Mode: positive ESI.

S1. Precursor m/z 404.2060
69.036 3
93.071 3
105.072 31
121.066 27 C8H9O+
129.055 5 C6H9O3+
147.066 7 C6H11O4+
149.024 3
267.124 15 C14H19O5+
281.105 3
369.173 3
387.182 100 C22H27O6+
404.209 18 C22H30NO6+ precursor
Call: Likely formula C22H26O6 ([M+NH4]+, ion C22H30NO6+). Retention time: 30 s.
Possible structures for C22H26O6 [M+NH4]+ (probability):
  0.47 Cc1ccc(C2OC3COC(c4ccc(C)cc4)OC3C(C(O)CO)O2)cc1
  0.06 Cc1cccc(C2OC3COC(c4cccc(C)c4)OC3C(C(O)CO)O2)c1
  0.05 Cc1ccccc1C1OC2COC(c3ccccc3C)OC2C(C(O)CO)O1
  0.04 Cc1ccc(C2OCC(C3OC(c4ccc(C)cc4)OC3C(O)CO)O2)cc1
  0.38 other

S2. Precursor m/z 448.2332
119.087 2
129.055 3
133.065 100 C9H9O+
135.081 8 C9H11O+
151.075 4 C9H11O2+
279.121 13
281.139 3
297.133 79 C15H21O6+
415.210 12
431.205 38 C24H31O7+
445.233 12
445.293 5
448.237 7 C24H34NO7+ precursor
Call: Likely formula C24H30O7 ([M+NH4]+, ion C24H34NO7+). Retention time: 33 s.

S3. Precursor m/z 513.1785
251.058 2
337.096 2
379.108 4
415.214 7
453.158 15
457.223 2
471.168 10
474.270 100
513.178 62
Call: Not annotated. Retention time: 44 s.

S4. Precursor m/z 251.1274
59.051 3
133.065 100 C9H9O+
149.023 10 C8H5O3+
163.076 41 C10H11O2+
205.079 2
251.131 9 C14H19O4+ precursor
Call: Likely formula C14H18O4 ([M+H]+, ion C14H19O4+). Retention time: 53 s.
Possible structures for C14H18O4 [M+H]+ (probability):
  0.15 2-methylpropanoyloxymethyl 4-ethylbenzoate, CCc1ccc(C(=O)OCOC(=O)C(C)C)cc1
  0.85 other

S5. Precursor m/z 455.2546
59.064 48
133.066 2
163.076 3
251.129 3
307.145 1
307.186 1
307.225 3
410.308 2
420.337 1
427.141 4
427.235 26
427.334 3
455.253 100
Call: Unassigned. Retention time: 53 s.

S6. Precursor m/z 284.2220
57.072 8
85.066 12 C5H9O+
105.072 3
107.086 17 C8H11+
133.100 8 C10H13+
189.164 15 C14H21+
207.175 100 C14H23O+
211.109 3
235.169 53 C15H23O2+
253.183 4
263.130 6
267.169 4
267.195 28 C16H27O3+
284.222 14 C16H30NO3+ precursor
Call: The ion is C16H30NO3+. Class: Prenol lipids. Retention time: 61 s.

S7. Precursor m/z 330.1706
91.055 54 C7H7+
149.023 100 C8H5O3+
205.086 32 C12H13O3+
239.069 4
263.200 3
264.240 2
279.162 6
282.253 2
289.150 2
296.259 2
300.262 12
313.143 47 C19H21O4+
313.238 3
317.114 30
Call: [M+NH4]+ of C19H20O4: Benzyl butyl phthalate, CCCCOC(=O)c1ccccc1C(=O)OCc1ccccc1, or an isomer much like it. Class: Benzene and substituted derivatives. Retention time: 67 s.
Possible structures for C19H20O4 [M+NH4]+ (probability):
  0.97 Benzyl butyl phthalate, CCCCOC(=O)c1ccccc1C(=O)OCc1ccccc1
  0.03 other

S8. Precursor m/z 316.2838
149.025 7
150.027 12
151.029 14
155.143 4
235.244 4
245.227 7 C18H29+
253.253 3
256.264 6 C16H34NO+
263.238 13 C18H31O+
274.274 100 C16H36NO2+
281.168 6
281.248 21 C18H33O2+
299.258 74 C18H35O3+
316.283 5 C18H38NO3+ precursor
Call: The ion is C18H38NO3+. Retention time: 68 s.

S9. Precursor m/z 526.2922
385.274 100 C25H37O3+
448.341 15
456.285 6 C24H43NO5P+
457.299 10
486.356 7
508.281 2
526.294 76 C27H45NO7P+ precursor
Call: Level 3: LPE 22:6 | C27H44NO7P | [M+H]+. The chain is known only by its carbons and double bonds. Retention time: 70 s.

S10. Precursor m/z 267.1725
57.074 4
80.975 2
98.984 100 H4O4P+
123.115 4
155.047 26 C4H12O4P+
211.110 21 C8H20O4P+ (piece *OP(=O)(OCCCC)OCCCC)
267.172 22 C12H28O4P+ precursor
Call: C12H27O4P, seen as [M+H]+; assigned to Tributyl phosphate, CCCCOP(=O)(OCCCC)OCCCC. Class: Organic phosphoric acids and derivatives. Retention time: 71 s.
Possible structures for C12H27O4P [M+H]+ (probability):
  0.92 Tributyl phosphate, CCCCOP(=O)(OCCCC)OCCCC
  0.08 other

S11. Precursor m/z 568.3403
104.108 2 C5H14NO+
125.000 1
184.073 38 C5H15NO4P+
371.201 3 C19H32O5P+
385.274 1
407.257 1
449.346 3
455.170 1
501.296 4 C26H46O7P+
505.232 3
513.302 3
548.272 11
550.326 6
568.339 100 C30H51NO7P+ precursor
Call: LPC 22:6, C30H50NO7P, [M+H]+; lysophosphatidylcholine by its class-specific fragments. Double-bond position and branching are not determined. Retention time: 75 s.

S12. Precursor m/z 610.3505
184.074 64 C5H15NO4P+
291.233 6 C19H31O2+
400.340 6 C23H46NO4+
447.261 4
489.230 5
496.340 26
518.326 7 C26H49NO7P+
518.366 5
573.398 21
590.319 4
590.424 81
605.322 92
605.430 6
610.349 100 C32H53NO8P+ precursor
Call: Fragments are those of a phosphatidylcholine. Mass fits PC 24:6, C32H52NO8P, as [M+H]+. Retention time: 82 s.

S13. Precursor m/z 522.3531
125.003 3
165.091 2
184.073 93 C5H15NO4P+
315.179 13
358.367 25 C22H48NO2+
375.154 2
431.178 9
431.329 2
441.322 20
458.352 23
504.346 4 C26H51NO6P+
505.179 2
522.355 100 C26H53NO7P+ precursor
Call: The ion is C26H53NO7P+. Class: Glycerophospholipids. Retention time: 90 s.

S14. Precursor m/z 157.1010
115.055 27 C9H7+
128.061 6
129.070 8 C10H9+
129.084 3
141.071 77 C11H9+
142.078 100 C11H10+•
157.101 53 C12H13+ precursor
Call: The ion is C12H13+. Retention time: 91 s.

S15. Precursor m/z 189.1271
53.043 3
79.056 3
105.071 4 C8H9+
119.086 4
123.082 5
133.065 100 C9H9O+
141.070 12 C11H9+
189.127 42 C13H17O+ precursor
Call: The ion is C13H17O+. Retention time: 91 s.

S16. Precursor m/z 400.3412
60.084 1
85.030 10 C4H5O2+
88.114 2
119.086 2 C9H11+
144.102 1
189.126 3
273.177 4
279.236 1
297.243 2 C18H33O3+
314.342 44 C20H44NO+
341.269 5 C20H37O4+
361.179 14
361.263 1
400.342 100 C23H46NO4+ precursor
Call: The ion is C23H46NO4+. Retention time: 92 s.

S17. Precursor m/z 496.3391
86.098 1
104.108 6 C5H14NO+
125.001 1 C2H6O4P+
184.074 31 C5H15NO4P+
258.112 1
313.273 2 C19H37O3+
400.344 2 C23H46NO4+
419.256 1
426.358 4
435.171 1
437.195 3
478.329 12 C24H49NO6P+
494.759 1
496.339 100 C24H51NO7P+ precursor
Call: lysophosphatidylcholine; LPC 16:0; C24H50NO7P; [M+H]+. The spectrum gives chain length, not branching or attachment site. Retention time: 93 s.

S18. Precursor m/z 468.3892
89.061 8
133.086 18
157.101 2
177.111 10
195.123 2
239.148 3
283.175 76 C12H27O7+
346.275 6
444.367 8
451.363 22 C24H51O7+
468.389 100 C24H54NO7+ precursor
Call: Likely formula C24H50O7 ([M+NH4]+, ion C24H54NO7+). Class: Organooxygen compounds. Retention time: 95 s.
Possible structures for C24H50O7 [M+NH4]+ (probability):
  0.45 Hexaethylene glycol monododecyl ether, CCCCCCCCCCCCOCCOCCOCCOCCOCCOCCO
  0.04 CCCCCCCCCCC(C)OCCOCCOCCOCCOCCOCCO (in silico)
  0.03 CCCCCCCC(CCCC)OCCOCCOCCOCCOCCOCCO
  0.48 other

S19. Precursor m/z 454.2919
223.053 17 C11H12O3P+
271.157 24
313.277 65
333.068 12
366.259 17
389.129 25
397.296 25
414.321 27
436.274 22
445.193 100
445.240 11
445.289 76
445.374 24
454.292 93 C21H45NO7P+ precursor
Call: Level 3: LPE 16:0 | C21H44NO7P | [M+H]+. Retention time: 97 s.

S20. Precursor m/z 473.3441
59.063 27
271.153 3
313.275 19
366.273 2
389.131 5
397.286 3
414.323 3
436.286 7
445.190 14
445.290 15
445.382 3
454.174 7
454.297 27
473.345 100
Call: Unknown. Retention time: 97 s.

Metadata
Species: Mus musculus
Material: retinal tissue
Method: QTOF positive mode
Time: 1 year old
Sex: male
Project: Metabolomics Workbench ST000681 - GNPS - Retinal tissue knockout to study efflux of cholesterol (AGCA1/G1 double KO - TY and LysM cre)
